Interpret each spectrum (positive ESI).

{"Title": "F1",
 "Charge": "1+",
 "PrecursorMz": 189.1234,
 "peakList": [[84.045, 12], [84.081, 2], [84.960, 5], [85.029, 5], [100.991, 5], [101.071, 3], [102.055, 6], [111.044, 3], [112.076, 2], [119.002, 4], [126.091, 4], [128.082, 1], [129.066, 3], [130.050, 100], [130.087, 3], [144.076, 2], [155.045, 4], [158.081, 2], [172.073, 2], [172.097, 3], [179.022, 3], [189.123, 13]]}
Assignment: Ion formula C8H17N2O3+; adduct and structure open. Class: Carboxylic acids and derivatives. (p = 1.00). Observed at 0.4 min.
Structure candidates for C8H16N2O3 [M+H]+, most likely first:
  propan-2-yl (2S)-2,5-diamino-5-oxopentanoate, CC(C)OC(=O)C(N)CCC(N)=O, p=16%
  not listed, p=84%
Peak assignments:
  m/z 84.045 C4H6NO+
  m/z 85.029 C4H5O2+
  m/z 102.055 C4H8NO2+
  m/z 126.091 C7H12NO+
  m/z 130.050 C5H8NO3+
  m/z 189.123 C8H17N2O3+ precursor

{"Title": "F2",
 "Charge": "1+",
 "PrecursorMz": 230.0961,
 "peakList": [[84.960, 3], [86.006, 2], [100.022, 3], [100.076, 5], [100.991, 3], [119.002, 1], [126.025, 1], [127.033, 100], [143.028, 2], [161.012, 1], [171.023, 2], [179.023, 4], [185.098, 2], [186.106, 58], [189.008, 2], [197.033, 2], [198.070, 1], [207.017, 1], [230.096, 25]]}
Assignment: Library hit: Ergothioneine; C9H15N3O2S; [M+H]+; C[N+](C)(C)C(Cc1c[nH]c(=S)[nH]1)C(=O)[O-]. (Organic acids and derivatives > Carboxylic acids and derivatives). Observed at 0.4 min.
Peak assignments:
  m/z 86.006 C3H4NS+
  m/z 100.022 C4H6NS+
  m/z 127.033 C5H7N2S+
  m/z 143.028 C5H7N2OS+
  m/z 171.023 C6H7N2O2S+
  m/z 186.106 C8H16N3S+
  m/z 230.096 C9H16N3O2S+ precursor

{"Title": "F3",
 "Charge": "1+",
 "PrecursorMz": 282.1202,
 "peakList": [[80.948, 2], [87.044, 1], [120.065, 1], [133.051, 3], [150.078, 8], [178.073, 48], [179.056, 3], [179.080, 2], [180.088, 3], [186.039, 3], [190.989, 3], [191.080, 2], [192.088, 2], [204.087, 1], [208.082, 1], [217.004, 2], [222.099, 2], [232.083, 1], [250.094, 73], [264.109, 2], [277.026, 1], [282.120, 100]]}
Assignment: Best ion formula, uncertain: C11H16N5O4+. (p = 0.58). Observed at 0.4 min.
Structure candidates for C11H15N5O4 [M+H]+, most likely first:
  2-[(6-aminopurin-9-yl)methyl]-5-methoxyoxolane-3,4-diol, COC1OC(Cn2cnc3c(N)ncnc32)C(O)C1O, p=28%
  COC1C(c2[nH]nc3c(N)ncnc23)OC(CO)C1O, p=5%
  COC1C(CO)OC(c2[nH]nc3c(N)ncnc23)C1O, p=4%
  not listed, p=63%
Peak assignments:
  m/z 150.078 C6H8N5+
  m/z 178.073 C7H8N5O+
  m/z 180.088 C7H10N5O+
  m/z 250.094 C10H12N5O3+
  m/z 282.120 C11H16N5O4+ precursor

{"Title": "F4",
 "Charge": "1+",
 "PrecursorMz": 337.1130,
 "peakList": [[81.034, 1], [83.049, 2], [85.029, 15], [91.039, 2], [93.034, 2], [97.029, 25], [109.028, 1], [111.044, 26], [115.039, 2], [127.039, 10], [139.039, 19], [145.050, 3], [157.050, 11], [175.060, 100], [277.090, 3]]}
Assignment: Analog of 4-hydroxy-5-[[(2R,3R,4S,5S,6R)-3,4,5-trihydroxy-6-(hydroxymethyl)oxan-2-yl]oxymethyl]oxolan-2-one (O=C1CC(O)C(COC2OC(CO)C(O)C(O)C2O)O1); mass difference +42.0106, +C2H2O. (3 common, 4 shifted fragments) So [M+H]+ of C13H20O10. Treat the relationship as a lead only. Observed at 0.4 min.
Peak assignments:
  m/z 81.034 C5H5O+
  m/z 85.029 C4H5O2+
  m/z 97.029 C5H5O2+
  m/z 111.044 C6H7O2+
  m/z 115.039 C5H7O3+
  m/z 127.039 C6H7O3+
  m/z 139.039 C7H7O3+
  m/z 157.050 C7H9O4+
  m/z 175.060 C7H11O5+

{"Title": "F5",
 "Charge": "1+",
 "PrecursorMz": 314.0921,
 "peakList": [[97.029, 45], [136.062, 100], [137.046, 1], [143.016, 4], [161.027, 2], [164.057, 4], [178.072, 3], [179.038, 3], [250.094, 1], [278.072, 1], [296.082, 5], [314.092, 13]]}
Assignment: Neutral formula C11H15N5O4S ([M+H]+); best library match 5'-Deoxy-5'-(methylsulfinyl)adenosine, SMILES CS(=O)CC1OC(n2cnc3c(N)ncnc32)C(O)C1O. (5'-deoxyribonucleosides). Observed at 0.4 min.
Peak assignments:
  m/z 97.029 C5H5O2+
  m/z 136.062 C5H6N5+ protonated adenine
  m/z 143.016 C6H7O2S+
  m/z 164.057 C6H6N5O+
  m/z 178.072 C7H8N5O+
  m/z 314.092 C11H16N5O4S+ precursor

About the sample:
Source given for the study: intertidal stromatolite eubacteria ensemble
MS platform: Q Exactive
Preparation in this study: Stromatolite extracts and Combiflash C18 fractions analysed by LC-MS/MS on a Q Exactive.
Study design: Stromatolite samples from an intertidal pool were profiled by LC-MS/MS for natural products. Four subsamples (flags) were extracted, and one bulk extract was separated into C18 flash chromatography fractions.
Material: stromatolite
Setting: intertidal pool
Flag: 7
Dataset: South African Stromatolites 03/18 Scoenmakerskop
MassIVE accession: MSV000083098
